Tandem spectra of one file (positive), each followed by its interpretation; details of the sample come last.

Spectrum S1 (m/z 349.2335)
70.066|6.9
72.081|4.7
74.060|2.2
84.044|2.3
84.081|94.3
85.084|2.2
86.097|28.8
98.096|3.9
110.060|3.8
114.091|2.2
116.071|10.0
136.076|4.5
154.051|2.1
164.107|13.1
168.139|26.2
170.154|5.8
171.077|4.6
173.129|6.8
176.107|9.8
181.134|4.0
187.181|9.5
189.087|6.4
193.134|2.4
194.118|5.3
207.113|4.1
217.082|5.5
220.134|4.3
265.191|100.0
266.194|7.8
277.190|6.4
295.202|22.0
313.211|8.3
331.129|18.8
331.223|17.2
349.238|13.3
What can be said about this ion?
C16H33N2O6+; most likely C16H32N2O6 as [M+H]+. No structure assigned. Class: Organooxygen compounds. It comes off at 0.8 min.
Annotated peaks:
  70.066: C4H8N+
  72.081: C4H10N+
  84.081: C5H10N+
  86.097: C5H12N+
  116.071: C5H10NO2+
  136.076: C8H10NO+
  164.107: C10H14NO+ loss of C6H19NO5
  168.139: C10H18NO+ loss of C6H15NO5
  170.154: C10H20NO+ loss of C6H13NO5
  171.077: C7H11N2O3+ loss of C9H22O3
  173.129: C8H17N2O2+ loss of C8H16O4
  176.107: C11H14NO+ loss of C5H19NO5
  181.134: C10H17N2O+ loss of C6H16O5
  187.181: C10H23N2O+ loss of C6H10O5
  189.087: C7H13N2O4+ loss of C9H20O2
  220.134: C13H18NO2+ loss of C3H15NO4
  265.191: C15H25N2O2+ loss of CH8O4
  277.190: C16H25N2O2+ loss of H8O4
  295.202: C16H27N2O3+ loss of 3 H2O
  313.211: C16H29N2O4+ loss of 2 H2O
  331.223: C16H31N2O5+ loss of H2O

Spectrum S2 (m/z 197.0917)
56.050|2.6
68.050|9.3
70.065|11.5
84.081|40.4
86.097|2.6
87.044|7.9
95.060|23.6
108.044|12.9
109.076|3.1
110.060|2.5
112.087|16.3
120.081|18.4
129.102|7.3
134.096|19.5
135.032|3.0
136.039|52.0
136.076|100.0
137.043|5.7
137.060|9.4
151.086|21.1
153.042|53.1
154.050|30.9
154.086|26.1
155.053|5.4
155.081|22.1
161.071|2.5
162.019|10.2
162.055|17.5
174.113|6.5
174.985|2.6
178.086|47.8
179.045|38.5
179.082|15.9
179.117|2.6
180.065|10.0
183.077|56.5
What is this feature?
C9H13N2O3+; most likely C9H12N2O3 as [M+H]+. No structure assigned. It comes off at 0.8 min.
Annotated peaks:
  68.050: C4H6N+ loss of C5H7NO3
  70.065: C4H8N+ loss of C5H5NO3
  84.081: C5H10N+ loss of C4H3NO3
  87.044: C4H7O2+ loss of C5H6N2O
  95.060: C5H7N2+ loss of C4H6O3
  108.044: C6H6NO+ loss of C3H7NO2
  120.081: C8H10N+ loss of CH3NO3
  136.039: C7H6NO2+ loss of C2H7NO
  136.076: C8H10NO+ loss of CH3NO2
  137.060: C8H9O2+ loss of CH4N2O
  151.086: C8H11N2O+ loss of CH2O2
  153.042: C7H7NO3+•
  154.050: C7H8NO3+ loss of C2H5N
  154.086: C8H12NO2+ loss of HNCO
  155.081: C7H11N2O2+ loss of C2H2O
  162.055: C9H8NO2+ loss of H2O + NH3
  179.082: C9H11N2O2+ loss of H2O
  180.065: C9H10NO3+ loss of NH3
  183.077: C8H11N2O3+ loss of CH2
Candidates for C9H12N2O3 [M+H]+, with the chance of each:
  NCCOC(=O)c1cc(N)ccc1O (in silico): 10%
  Nc1ccc(O)c(C(=O)NCCO)c1 (in silico): 9%
  something else: 81%

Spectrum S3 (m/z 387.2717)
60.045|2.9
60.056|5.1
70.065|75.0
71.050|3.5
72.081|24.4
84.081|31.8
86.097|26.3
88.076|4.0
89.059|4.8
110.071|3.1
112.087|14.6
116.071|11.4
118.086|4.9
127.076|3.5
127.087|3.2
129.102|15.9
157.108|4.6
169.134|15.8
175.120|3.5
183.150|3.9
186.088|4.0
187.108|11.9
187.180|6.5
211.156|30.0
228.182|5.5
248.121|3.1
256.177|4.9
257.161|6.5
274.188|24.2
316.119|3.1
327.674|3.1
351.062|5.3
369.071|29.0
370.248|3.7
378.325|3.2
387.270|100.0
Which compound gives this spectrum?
C17H35N6O4+; most likely C17H34N6O4 as [M+H]+. No structure assigned. Class: Polypeptides. It comes off at 0.8 min.
Annotated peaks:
  70.065: C4H8N+
  71.050: C4H7O+
  72.081: C4H10N+
  84.081: C5H10N+
  86.097: C5H12N+
  88.076: C4H10NO+
  110.071: C5H8N3+
  112.087: C5H10N3+
  116.071: C5H10NO2+
  118.086: C5H12NO2+
  127.076: C7H11O2+
  127.087: C6H11N2O+
  129.102: C6H13N2O+
  157.108: C6H13N4O+
  169.134: C9H17N2O+
  175.120: C6H15N4O2+
  183.150: C10H19N2O+
  186.088: C7H12N3O3+
  187.108: C8H15N2O3+
  187.180: C10H23N2O+
  211.156: C10H19N4O+ loss of C7H16N2O3
  228.182: C10H22N5O+ loss of C7H13NO3
  256.177: C11H22N5O2+ loss of C6H13NO2
  257.161: C11H21N4O3+ loss of C6H14N2O
  274.188: C11H24N5O3+ loss of C6H11NO
  387.270: C17H35N6O4+ precursor

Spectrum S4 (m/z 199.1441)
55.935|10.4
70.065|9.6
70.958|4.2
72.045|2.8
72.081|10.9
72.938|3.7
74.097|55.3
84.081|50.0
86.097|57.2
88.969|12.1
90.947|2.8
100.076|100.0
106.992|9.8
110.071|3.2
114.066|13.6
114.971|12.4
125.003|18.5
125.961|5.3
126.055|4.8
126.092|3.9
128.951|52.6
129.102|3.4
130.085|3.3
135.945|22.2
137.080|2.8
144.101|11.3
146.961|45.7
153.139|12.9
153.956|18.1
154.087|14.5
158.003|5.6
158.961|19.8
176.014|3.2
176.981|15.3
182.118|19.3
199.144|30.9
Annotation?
Composition C10H19N2O2+; not identified further. It comes off at 0.9 min.
Annotated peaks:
  70.065: C4H8N+ loss of C6H11NO2
  72.081: C4H10N+ loss of C6H9NO2
  74.097: C4H12N+ loss of C6H7NO2
  84.081: C5H10N+ loss of C5H9NO2
  86.097: C5H12N+ loss of C5H7NO2
  100.076: C5H10NO+ loss of C5H9NO
  126.055: C6H8NO2+ loss of C4H11N
  144.101: C7H14NO2+ loss of C3H5N
  153.139: C9H17N2+ loss of CH2O2
  154.087: C8H12NO2+ loss of C2H7N
  182.118: C10H16NO2+ loss of NH3
  199.144: C10H19N2O2+ precursor

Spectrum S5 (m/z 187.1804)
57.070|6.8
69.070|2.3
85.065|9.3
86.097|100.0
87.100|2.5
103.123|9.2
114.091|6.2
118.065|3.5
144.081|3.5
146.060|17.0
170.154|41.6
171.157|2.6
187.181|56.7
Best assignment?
Composition C10H23N2O+; not identified further. Class: Carboximidic acids and derivatives. It comes off at 0.9 min.
Annotated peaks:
  57.070: C4H9+ loss of C6H14N2O
  85.065: C5H9O+ loss of C5H14N2
  86.097: C5H12N+ loss of C5H11NO
  103.123: C5H15N2+ loss of C5H8O
  114.091: C6H12NO+ loss of C4H11N
  170.154: C10H20NO+ loss of NH3
  187.181: C10H23N2O+ precursor

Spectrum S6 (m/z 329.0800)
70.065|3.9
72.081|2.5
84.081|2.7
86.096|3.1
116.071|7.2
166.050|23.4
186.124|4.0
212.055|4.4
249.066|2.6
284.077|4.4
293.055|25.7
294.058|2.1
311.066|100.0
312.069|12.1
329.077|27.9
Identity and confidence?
No confident match or formula. It comes off at 0.9 min.

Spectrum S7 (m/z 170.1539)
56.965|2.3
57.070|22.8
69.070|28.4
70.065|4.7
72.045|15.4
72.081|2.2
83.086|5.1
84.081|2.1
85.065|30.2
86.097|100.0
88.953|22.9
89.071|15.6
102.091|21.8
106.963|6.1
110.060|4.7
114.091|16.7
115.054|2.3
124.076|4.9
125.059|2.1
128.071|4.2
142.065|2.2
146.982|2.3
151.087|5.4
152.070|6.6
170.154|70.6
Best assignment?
Composition C10H20NO+; not identified further. It comes off at 0.9 min.
Annotated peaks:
  57.070: C4H9+ loss of C6H11NO
  69.070: C5H9+ loss of C5H11NO
  70.065: C4H8N+ loss of C6H12O
  72.045: C3H6NO+ loss of C7H14
  83.086: C6H11+ loss of C4H9NO
  85.065: C5H9O+ loss of C5H11N
  86.097: C5H12N+ loss of C5H8O
  102.091: C5H12NO+ loss of C5H8
  114.091: C6H12NO+ loss of C4H8
  170.154: C10H20NO+ precursor
Candidates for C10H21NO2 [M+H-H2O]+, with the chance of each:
  N-(4-hydroxypentyl)pentanamide, CCCCC(=O)NCCCC(C)O: 17%
  N-(3-hydroxypentyl)pentanamide, CCCCC(=O)NCCC(O)CC: 4%
  something else: 79%

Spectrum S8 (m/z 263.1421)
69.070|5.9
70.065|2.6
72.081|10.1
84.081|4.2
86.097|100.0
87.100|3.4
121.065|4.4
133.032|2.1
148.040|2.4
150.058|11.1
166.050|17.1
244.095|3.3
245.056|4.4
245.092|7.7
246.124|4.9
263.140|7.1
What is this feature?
C11H23N2O3S+; most likely C11H22N2O3S as [M+H]+. No structure assigned. Class: Carboxylic acids and derivatives. It comes off at 0.9 min.
Annotated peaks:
  69.070: C5H9+ loss of C6H14N2O3S
  72.081: C4H10N+ loss of C7H13NO3S
  84.081: C5H10N+ loss of C6H13NO3S
  86.097: C5H12N+ loss of C6H11NO3S
  121.065: C8H9O+ loss of C3H14N2O2S
  150.058: C5H12NO2S+ loss of C6H11NO
  263.140: C11H23N2O3S+ precursor

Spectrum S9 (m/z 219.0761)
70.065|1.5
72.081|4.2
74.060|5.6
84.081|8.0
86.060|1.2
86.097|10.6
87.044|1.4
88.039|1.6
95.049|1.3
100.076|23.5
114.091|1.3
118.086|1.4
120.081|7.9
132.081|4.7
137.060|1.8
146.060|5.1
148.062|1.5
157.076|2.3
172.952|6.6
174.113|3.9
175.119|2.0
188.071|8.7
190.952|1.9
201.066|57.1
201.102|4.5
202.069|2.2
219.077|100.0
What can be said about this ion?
C11H11N2O3+; most likely C11H10N2O3 as [M+H]+. No structure assigned. It comes off at 0.9 min.
Annotated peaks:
  120.081: C8H10N+ loss of C3HNO3
  132.081: C9H10N+ loss of C2HNO3
  146.060: C9H8NO+ loss of C2H3NO2
  157.076: C10H9N2+ loss of CH2O3
  201.066: C11H9N2O2+ loss of H2O
  219.077: C11H11N2O3+ precursor

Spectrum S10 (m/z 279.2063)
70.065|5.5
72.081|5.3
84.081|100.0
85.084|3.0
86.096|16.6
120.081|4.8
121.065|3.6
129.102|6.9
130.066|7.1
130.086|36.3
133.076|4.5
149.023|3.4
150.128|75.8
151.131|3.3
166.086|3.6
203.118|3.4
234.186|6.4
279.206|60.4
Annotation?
Composition C16H27N2O2+; not identified further. Class: Carboxylic acids and derivatives. It comes off at 0.9 min.
Annotated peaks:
  70.065: C4H8N+
  72.081: C4H10N+
  84.081: C5H10N+ loss of C11H17NO2
  86.096: C5H12N+ loss of C11H15NO2
  120.081: C8H10N+ loss of C8H17NO2
  129.102: C6H13N2O+ loss of C10H14O
  130.066: C9H8N+ loss of C7H19NO2
  130.086: C6H12NO2+ loss of C10H15N
  133.076: C8H9N2+ loss of C8H18O2
  150.128: C10H16N+ loss of C6H11NO2
  234.186: C15H24NO+ loss of CH3NO
  279.206: C16H27N2O2+ precursor

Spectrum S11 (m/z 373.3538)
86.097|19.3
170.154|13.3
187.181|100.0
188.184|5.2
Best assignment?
Composition C20H45N4O2+; not identified further. It comes off at 0.9 min.
Annotated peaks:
  86.097: C5H12N+
  170.154: C10H20NO+
  187.181: C10H23N2O+ loss of C10H22N2O

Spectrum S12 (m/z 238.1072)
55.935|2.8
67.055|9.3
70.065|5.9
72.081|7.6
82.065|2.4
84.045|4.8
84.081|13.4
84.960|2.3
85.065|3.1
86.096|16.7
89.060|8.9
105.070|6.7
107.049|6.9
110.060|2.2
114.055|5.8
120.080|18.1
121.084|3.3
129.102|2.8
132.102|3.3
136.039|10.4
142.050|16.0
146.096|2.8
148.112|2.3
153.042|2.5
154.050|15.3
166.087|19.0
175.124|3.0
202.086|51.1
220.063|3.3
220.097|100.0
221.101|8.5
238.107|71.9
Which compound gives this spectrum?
C12H16NO4+; most likely C12H15NO4 as [M+H]+. No structure assigned. Class: Benzene and substituted derivatives. It comes off at 0.9 min.
Annotated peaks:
  67.055: C5H7+ loss of C7H9NO4
  70.065: C4H8N+ loss of C8H8O4
  72.081: C4H10N+ loss of C8H6O4
  84.045: C4H6NO+ loss of C8H10O3
  84.081: C5H10N+ loss of C7H6O4
  86.096: C5H12N+ loss of C7H4O4
  89.060: C4H9O2+ loss of C8H7NO2
  105.070: C8H9+ loss of C4H7NO4
  107.049: C7H7O+ loss of C5H9NO3
  114.055: C5H8NO2+ loss of C7H8O2
  120.080: C8H10N+ loss of C4H6O4
  136.039: C7H6NO2+ loss of C5H10O2
  142.050: C6H8NO3+ loss of C6H8O
  154.050: C7H8NO3+ loss of C5H8O
  166.087: C9H12NO2+ loss of C3H4O2
  202.086: C12H12NO2+ loss of 2 H2O
  220.097: C12H14NO3+ loss of H2O
  238.107: C12H16NO4+ precursor

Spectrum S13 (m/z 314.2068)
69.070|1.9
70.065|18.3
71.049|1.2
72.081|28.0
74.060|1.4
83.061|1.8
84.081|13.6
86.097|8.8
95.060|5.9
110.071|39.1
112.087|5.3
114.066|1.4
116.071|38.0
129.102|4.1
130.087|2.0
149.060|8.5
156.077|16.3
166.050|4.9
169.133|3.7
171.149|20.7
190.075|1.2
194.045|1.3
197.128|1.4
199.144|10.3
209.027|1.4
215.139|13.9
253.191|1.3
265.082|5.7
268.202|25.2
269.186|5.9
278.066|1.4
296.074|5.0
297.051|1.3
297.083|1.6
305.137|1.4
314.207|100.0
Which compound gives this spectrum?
Composition C15H28N3O4+; not identified further. Class: Carboxylic acids and derivatives. It comes off at 0.9 min.
Annotated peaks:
  69.070: C5H9+
  70.065: C4H8N+
  72.081: C4H10N+
  83.061: C4H7N2+
  84.081: C5H10N+
  86.097: C5H12N+
  95.060: C5H7N2+
  110.071: C5H8N3+
  112.087: C5H10N3+
  116.071: C5H10NO2+ loss of C10H18N2O2
  129.102: C6H13N2O+ loss of C9H15NO3
  130.087: C6H12NO2+ loss of C9H16N2O2
  149.060: C9H9O2+ loss of C6H19N3O2
  156.077: C6H10N3O2+ loss of C9H18O2
  166.050: C8H8NO3+ loss of C7H20N2O
  169.133: C9H17N2O+ loss of C6H11NO3
  171.149: C9H19N2O+ loss of C6H9NO3
  199.144: C10H19N2O2+ loss of C5H9NO2
  215.139: C10H19N2O3+ loss of C5H9NO
  268.202: C14H26N3O2+ loss of CH2O2
  269.186: C14H25N2O3+ loss of CH3NO
  314.207: C15H28N3O4+ precursor

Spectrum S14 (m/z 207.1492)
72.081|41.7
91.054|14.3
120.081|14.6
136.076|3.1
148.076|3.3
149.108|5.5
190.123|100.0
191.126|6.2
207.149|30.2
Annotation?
C12H19N2O+; most likely C12H18N2O as [M+H]+. No structure assigned. Class: Benzene and substituted derivatives. It comes off at 1.0 min.
Annotated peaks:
  72.081: C4H10N+ loss of C8H9NO
  91.054: C7H7+ loss of C5H12N2O
  120.081: C8H10N+ loss of C4H9NO
  149.108: C9H13N2+ loss of C3H6O
  190.123: C12H16NO+ loss of NH3
  207.149: C12H19N2O+ precursor
Candidates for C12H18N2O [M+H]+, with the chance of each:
  N-(4-aminobutyl)-2-phenylacetamide, NCCCCNC(=O)Cc1ccccc1 (in silico): 22%
  something else: 78%

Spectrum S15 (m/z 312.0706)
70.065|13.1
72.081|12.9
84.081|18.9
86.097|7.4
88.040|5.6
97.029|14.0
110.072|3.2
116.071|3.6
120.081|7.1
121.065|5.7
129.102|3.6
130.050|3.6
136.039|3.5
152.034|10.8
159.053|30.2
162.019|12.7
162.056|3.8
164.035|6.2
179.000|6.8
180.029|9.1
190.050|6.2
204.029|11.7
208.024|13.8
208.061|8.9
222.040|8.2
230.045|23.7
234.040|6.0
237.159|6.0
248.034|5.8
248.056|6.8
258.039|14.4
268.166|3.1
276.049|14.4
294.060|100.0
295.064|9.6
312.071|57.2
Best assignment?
Composition C13H14NO8+; not identified further. It comes off at 1.0 min.
Annotated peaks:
  70.065: C4H8N+
  84.081: C5H10N+
  88.040: C3H6NO2+
  97.029: C5H5O2+
  120.081: C8H10N+ loss of C5H4O8
  121.065: C8H9O+ loss of C5H5NO7
  152.034: C7H6NO3+ loss of C6H8O5
  164.035: C8H6NO3+ loss of C5H8O5
  180.029: C8H6NO4+ loss of C5H8O4
  190.050: C10H8NO3+ loss of C3H6O5
  204.029: C10H6NO4+ loss of C3H8O4
  208.024: C9H6NO5+ loss of C4H8O3
  208.061: C10H10NO4+ loss of C3H4O4
  222.040: C10H8NO5+ loss of C3H6O3
  230.045: C12H8NO4+ loss of CH6O4
  234.040: C11H8NO5+ loss of C2H6O3
  248.056: C12H10NO5+ loss of CH2O2 + H2O
  258.039: C13H8NO5+ loss of 3 H2O
  276.049: C13H10NO6+ loss of 2 H2O
  294.060: C13H12NO7+ loss of H2O
  312.071: C13H14NO8+ precursor

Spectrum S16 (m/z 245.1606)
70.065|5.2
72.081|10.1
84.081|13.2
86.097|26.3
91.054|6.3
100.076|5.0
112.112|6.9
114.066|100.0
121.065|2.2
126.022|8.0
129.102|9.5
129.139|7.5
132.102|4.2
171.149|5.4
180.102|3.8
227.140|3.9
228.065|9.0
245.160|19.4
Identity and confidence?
C10H21N4O3+; most likely C10H20N4O3 as [M+H]+. No structure assigned. Class: Carboxylic acids and derivatives. It comes off at 1.0 min.
Annotated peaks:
  70.065: C4H8N+ loss of C6H13N3O3
  72.081: C4H10N+ loss of C6H11N3O3
  84.081: C5H10N+ loss of C5H11N3O3
  86.097: C5H12N+ loss of C5H9N3O3
  91.054: C7H7+ loss of C3H14N4O3
  100.076: C5H10NO+ loss of C5H11N3O2
  112.112: C7H14N+ loss of C3H7N3O3
  114.066: C4H8N3O+ loss of C6H13NO2
  129.102: C6H13N2O+ loss of C4H8N2O2
  129.139: C7H17N2+ loss of C3H4N2O3
  132.102: C6H14NO2+ loss of C4H7N3O
  171.149: C9H19N2O+ loss of CH2N2O2
  245.160: C10H21N4O3+ precursor
Candidates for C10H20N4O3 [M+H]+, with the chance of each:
  CCC(C)C(NC(=O)CN(C)C(=N)N)C(=O)O: 10%
  CC(C)CC(NC(=O)CN(C)C(=N)N)C(=O)O: 10%
  something else: 80%

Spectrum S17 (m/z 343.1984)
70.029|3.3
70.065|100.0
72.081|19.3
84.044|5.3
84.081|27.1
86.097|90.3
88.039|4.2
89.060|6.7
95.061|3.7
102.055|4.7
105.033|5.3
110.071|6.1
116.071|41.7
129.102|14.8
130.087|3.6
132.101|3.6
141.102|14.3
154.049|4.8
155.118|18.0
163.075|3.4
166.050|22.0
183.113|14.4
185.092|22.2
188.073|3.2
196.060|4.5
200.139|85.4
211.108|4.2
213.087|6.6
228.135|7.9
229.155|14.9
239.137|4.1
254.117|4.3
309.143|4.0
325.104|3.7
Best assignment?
C15H27N4O5+; most likely C15H26N4O5 as [M+H]+. No structure assigned. Class: Carboxylic acids and derivatives. It comes off at 1.1 min.
Annotated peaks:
  70.065: C4H8N+
  72.081: C4H10N+
  84.044: C4H6NO+
  84.081: C5H10N+
  86.097: C5H12N+
  88.039: C3H6NO2+
  89.060: C4H9O2+
  102.055: C4H8NO2+
  105.033: C7H5O+
  110.071: C5H8N3+
  116.071: C5H10NO2+
  129.102: C6H13N2O+
  141.102: C7H13N2O+
  154.049: C7H8NO3+ loss of C8H19N3O2
  155.118: C8H15N2O+ loss of C7H12N2O4
  166.050: C8H8NO3+ loss of C7H19N3O2
  183.113: C9H15N2O2+ loss of C6H12N2O3
  185.092: C8H13N2O3+ loss of C7H14N2O2
  196.060: C9H10NO4+ loss of C6H17N3O
  200.139: C9H18N3O2+ loss of C6H9NO3
  211.108: C10H15N2O3+ loss of C5H12N2O2
  213.087: C9H13N2O4+ loss of C6H14N2O
  228.135: C10H18N3O3+ loss of C5H9NO2
  229.155: C11H21N2O3+ loss of C4H6N2O2
Candidates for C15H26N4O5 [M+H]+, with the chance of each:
  Asn-Ile-Pro, CCC(C)C(NC(=O)C(N)CC(N)=O)C(=O)N1CCCC1C(=O)O: 12%
  Asn-Leu-Pro, CC(C)CC(NC(=O)C(N)CC(N)=O)C(=O)N1CCCC1C(=O)O: 6%
  something else: 82%

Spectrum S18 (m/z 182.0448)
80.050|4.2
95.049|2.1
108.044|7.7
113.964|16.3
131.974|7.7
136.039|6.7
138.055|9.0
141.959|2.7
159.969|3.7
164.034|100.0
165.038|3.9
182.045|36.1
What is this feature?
Composition C8H8NO4+; not identified further. It comes off at 1.1 min.
Annotated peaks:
  80.050: C5H6N+ loss of C3H2O4
  108.044: C6H6NO+ loss of C2H2O3
  136.039: C7H6NO2+ loss of CH2O2
  138.055: C7H8NO2+ loss of CO2
  164.034: C8H6NO3+ loss of H2O
  182.045: C8H8NO4+ precursor

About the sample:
Organism or sample type: Homo sapiens
Instrument: Q Exactive
Preparation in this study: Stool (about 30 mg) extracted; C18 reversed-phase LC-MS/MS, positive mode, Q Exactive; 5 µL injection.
Clinical group: inflammatory bowel disease
Method: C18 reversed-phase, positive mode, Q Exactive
Material: feces
Project: SEED - Hyperbaric
MassIVE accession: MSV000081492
